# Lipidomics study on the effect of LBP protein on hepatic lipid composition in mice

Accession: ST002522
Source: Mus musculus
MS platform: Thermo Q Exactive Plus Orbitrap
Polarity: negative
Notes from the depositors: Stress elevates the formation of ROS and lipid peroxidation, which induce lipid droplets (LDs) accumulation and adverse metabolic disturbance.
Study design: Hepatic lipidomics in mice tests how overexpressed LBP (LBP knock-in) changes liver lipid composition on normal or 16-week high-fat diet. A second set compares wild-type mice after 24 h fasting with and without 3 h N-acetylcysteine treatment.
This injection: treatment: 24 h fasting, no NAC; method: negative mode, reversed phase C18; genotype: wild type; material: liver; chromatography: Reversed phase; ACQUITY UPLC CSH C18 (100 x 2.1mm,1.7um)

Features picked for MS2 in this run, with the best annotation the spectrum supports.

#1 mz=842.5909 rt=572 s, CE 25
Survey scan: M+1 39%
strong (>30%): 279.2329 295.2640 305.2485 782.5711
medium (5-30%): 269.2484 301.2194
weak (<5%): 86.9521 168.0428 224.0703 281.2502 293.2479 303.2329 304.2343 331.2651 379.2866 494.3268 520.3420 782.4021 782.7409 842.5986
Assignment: Level 3: PC 37:3 | C45H84NO8P | [M+HCOO]-.
Annotated peaks: 842.5986: precursor; 782.5711: C44H81NO8P- (C2H4O2 lost); 520.3420: C26H51NO7P-; 305.2485: C20H33O2-; 295.2640: C19H35O2-; 279.2329: C18H31O2-; 269.2484: C17H33O2-

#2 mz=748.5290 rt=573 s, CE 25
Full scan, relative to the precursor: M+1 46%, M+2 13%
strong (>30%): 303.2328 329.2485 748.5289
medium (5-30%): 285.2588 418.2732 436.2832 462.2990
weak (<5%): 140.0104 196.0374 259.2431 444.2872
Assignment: Likely formula C43H76NO7P ([M-H]-, ion C43H75NO7P-). Class: Glycerophospholipids. (p = 1.00).
Annotated peaks: 748.5289: precursor; 462.2990: C23H45NO6P-; 436.2832: C21H43NO6P-; 418.2732: C21H41NO5P-; 329.2485: C22H33O2-; 303.2328: C20H31O2-; 285.2588: C21H33-

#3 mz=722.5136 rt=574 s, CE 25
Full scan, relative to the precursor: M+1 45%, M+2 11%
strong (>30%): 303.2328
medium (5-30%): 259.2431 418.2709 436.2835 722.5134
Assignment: Ion formula C41H73NO7P-; adduct and structure open. Class: Glycerophospholipids. (p = 1.00).
Annotated peaks: 722.5134: precursor; 436.2835: C21H43NO6P-; 303.2328: C20H31O2-; 259.2431: C19H31-

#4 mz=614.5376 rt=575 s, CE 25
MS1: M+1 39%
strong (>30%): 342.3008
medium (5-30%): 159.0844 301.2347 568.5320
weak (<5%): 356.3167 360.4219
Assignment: Ion formula C36H72NO6-; adduct and structure open. Class: Sphingolipids. (p = 1.00).
Annotated peaks: 568.5320: C35H70NO4- (CH2O2 lost); 356.3167: C21H42NO3-; 342.3008: C20H40NO3-

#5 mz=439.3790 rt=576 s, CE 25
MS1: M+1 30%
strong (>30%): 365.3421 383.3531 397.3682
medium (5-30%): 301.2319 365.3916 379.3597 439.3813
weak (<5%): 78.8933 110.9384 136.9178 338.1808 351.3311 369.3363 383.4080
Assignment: Ion formula C27H51O4-; adduct and structure open. Class: Fatty Acyls. (p = 1.00).
Annotated peaks: 439.3813: precursor; 397.3682: C25H49O3- (C2H2O lost); 383.3531: C24H47O3- (C3H4O lost); 369.3363: C23H45O3- (C4H6O lost); 365.3421: C24H45O2- (C3H6O2 lost)

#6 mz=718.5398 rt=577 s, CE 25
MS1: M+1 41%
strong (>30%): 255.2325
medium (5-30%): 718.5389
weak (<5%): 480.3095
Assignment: Ion formula C39H77NO8P-; adduct and structure open. Class: Glycerophospholipids. (p = 1.00).
Annotated peaks: 718.5389: precursor; 480.3095: C23H47NO7P-; 255.2325: C16H31O2-

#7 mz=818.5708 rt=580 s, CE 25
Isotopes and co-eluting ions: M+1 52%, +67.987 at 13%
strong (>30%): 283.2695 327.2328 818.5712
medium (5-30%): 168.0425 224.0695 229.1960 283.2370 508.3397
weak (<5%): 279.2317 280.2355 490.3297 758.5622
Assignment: Likely formula C47H82NO8P ([M-H]-, ion C47H81NO8P-). Class: Glycerophospholipids. (p = 0.98).
Candidates for C47H82NO8P [M-H]-, with the chance of each: CCC=CCC=CCC=CCC=CCC=CCC=CCCC(=O)OC(COC(=O)CCCCCCCCCCCCCCCCC)COP(=O)(O)OCCN(C)C, p=0.30; CCC=CCC=CCC=CCC=CCC=CCC=CCCC(=O)OCC(COP(=O)(O)OCCN(C)C)OC(=O)CCCCCCCCCCCCCCCCC, p=0.18; not listed, p=0.52
Annotated peaks: 818.5712: precursor; 508.3397: C25H51NO7P-; 327.2328: C22H31O2-; 229.1960: C17H25-; 224.0695: C7H15NO5P-; 168.0425: C4H11NO4P-

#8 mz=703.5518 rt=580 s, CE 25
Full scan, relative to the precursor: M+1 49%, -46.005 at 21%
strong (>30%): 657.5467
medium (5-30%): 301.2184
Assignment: Ion formula C43H75O7-; adduct and structure open. (p = 0.91).
Annotated peaks: 657.5467: C42H73O5- (CH2O2 lost)

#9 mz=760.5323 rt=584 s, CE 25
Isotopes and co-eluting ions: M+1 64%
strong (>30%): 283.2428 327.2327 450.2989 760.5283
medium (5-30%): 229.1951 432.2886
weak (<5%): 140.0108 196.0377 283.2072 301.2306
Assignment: Likely formula C44H76NO7P ([M-H]-, ion C44H75NO7P-). Class: Glycerophospholipids. (p = 0.98).
Annotated peaks: 760.5283: precursor; 450.2989: C22H45NO6P-; 432.2886: C22H43NO5P-; 327.2327: C22H31O2-; 283.2428: C21H31-; 229.1951: C17H25-; 140.0108: C2H7NO4P-

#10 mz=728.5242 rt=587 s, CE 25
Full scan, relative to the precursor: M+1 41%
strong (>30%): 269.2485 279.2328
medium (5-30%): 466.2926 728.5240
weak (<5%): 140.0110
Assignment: Level 3: PE 17:0_18:2 | C40H76NO8P | [M-H]-.
Annotated peaks: 728.5240: precursor; 466.2926: C22H45NO7P-; 279.2328: C18H31O2-; 269.2485: C17H33O2-

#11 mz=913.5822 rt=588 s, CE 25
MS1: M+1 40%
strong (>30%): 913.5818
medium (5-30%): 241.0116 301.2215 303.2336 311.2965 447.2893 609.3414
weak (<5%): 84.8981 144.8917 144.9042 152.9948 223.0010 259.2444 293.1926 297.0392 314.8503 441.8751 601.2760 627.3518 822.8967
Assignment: phosphatidylinositol; PI 20:0_20:4; C49H87O13P; [M-H]-. Chain lengths come from the fragments; sn-positions and double-bond positions are open.
Annotated peaks: 913.5818: precursor; 627.3518: C29H56O12P-; 609.3414: C29H54O11P-; 601.2760: C29H46O11P-; 447.2893: C30H39O3-; 303.2336: C20H31O2-; 297.0392: C16H9O6-; 241.0116: C6H10O8P-; 223.0010: C6H8O7P-; 152.9948: C3H6O5P-

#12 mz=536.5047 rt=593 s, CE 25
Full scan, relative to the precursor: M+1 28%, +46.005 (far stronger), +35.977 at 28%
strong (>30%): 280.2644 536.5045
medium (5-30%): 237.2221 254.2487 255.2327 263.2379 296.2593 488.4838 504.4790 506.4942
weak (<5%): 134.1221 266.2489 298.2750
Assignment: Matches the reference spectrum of Cer 34:1;O2: C34H67NO3, ion [M-H]-. Sum composition; the individual chains are not resolved. (ceramide).
Annotated peaks: 536.5045: precursor; 506.4942: C33H64NO2- (CH2O lost); 504.4790: C33H62NO2- (CH4O lost); 488.4838: C33H62NO- (CH4O2 lost); 296.2593: C18H34NO2-; 280.2644: C18H34NO-; 263.2379: C18H31O-; 255.2327: C16H31O2-; 254.2487: C16H32NO-; 237.2221: C16H29O-

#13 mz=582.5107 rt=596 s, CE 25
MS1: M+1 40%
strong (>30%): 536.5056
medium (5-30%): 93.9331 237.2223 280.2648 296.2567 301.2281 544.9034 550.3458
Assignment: Ion formula C35H68NO5-; adduct and structure open. Class: Sphingolipids. (p = 1.00).
Annotated peaks: 536.5056: C34H66NO3- (CH2O2 lost); 280.2648: C18H34NO-; 237.2223: C16H29O-

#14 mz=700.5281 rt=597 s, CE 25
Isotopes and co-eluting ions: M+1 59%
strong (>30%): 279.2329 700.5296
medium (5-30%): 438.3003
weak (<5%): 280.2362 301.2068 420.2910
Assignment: Likely formula C39H76NO7P ([M-H]-, ion C39H75NO7P-). Class: Glycerophospholipids. (p = 1.00).
Annotated peaks: 700.5296: precursor; 279.2329: C18H31O2-

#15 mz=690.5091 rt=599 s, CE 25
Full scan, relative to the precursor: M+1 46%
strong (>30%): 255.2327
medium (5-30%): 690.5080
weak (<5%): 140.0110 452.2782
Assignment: Head-group and chain ions give phosphatidylethanolamine: PE 16:0_16:0, C37H74NO8P, [M-H]-. The spectrum gives chain length, not branching or attachment site.
Annotated peaks: 690.5080: precursor; 452.2782: C21H43NO7P-; 255.2327: C16H31O2-

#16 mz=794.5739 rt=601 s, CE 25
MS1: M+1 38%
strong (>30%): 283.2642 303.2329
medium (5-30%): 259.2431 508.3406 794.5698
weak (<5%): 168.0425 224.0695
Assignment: Ion formula C45H81NO8P-; adduct and structure open. Class: Glycerophospholipids. (p = 0.98).
Annotated peaks: 794.5698: precursor; 508.3406: C25H51NO7P-; 303.2329: C20H31O2-; 283.2642: C18H35O2-; 259.2431: C19H31-

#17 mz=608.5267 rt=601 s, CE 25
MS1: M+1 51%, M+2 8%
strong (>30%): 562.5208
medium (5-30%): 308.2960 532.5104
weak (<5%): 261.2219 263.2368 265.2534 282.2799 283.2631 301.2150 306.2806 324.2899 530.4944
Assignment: Ion formula C37H70NO5-; adduct and structure open. (p = 1.00).
Annotated peaks: 562.5208: C36H68NO3- (CH2O2 lost); 532.5104: C35H66NO2- (C2H4O3 lost); 308.2960: C20H38NO-; 306.2806: C20H36NO-

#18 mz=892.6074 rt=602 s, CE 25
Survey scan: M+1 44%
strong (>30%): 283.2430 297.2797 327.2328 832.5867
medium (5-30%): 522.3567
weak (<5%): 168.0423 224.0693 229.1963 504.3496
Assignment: Fragments are those of a phosphatidylcholine. Mass fits PC 19:0_22:6, C49H86NO8P, as [M+HCOO]-. Double-bond positions are not determined.
Annotated peaks: 832.5867: C48H83NO8P- (C2H4O2 lost); 522.3567: C26H53NO7P-; 327.2328: C22H31O2-; 297.2797: C19H37O2-; 283.2430: C21H31-; 229.1963: C17H25-; 224.0693: C7H15NO5P-; 168.0423: C4H11NO4P-
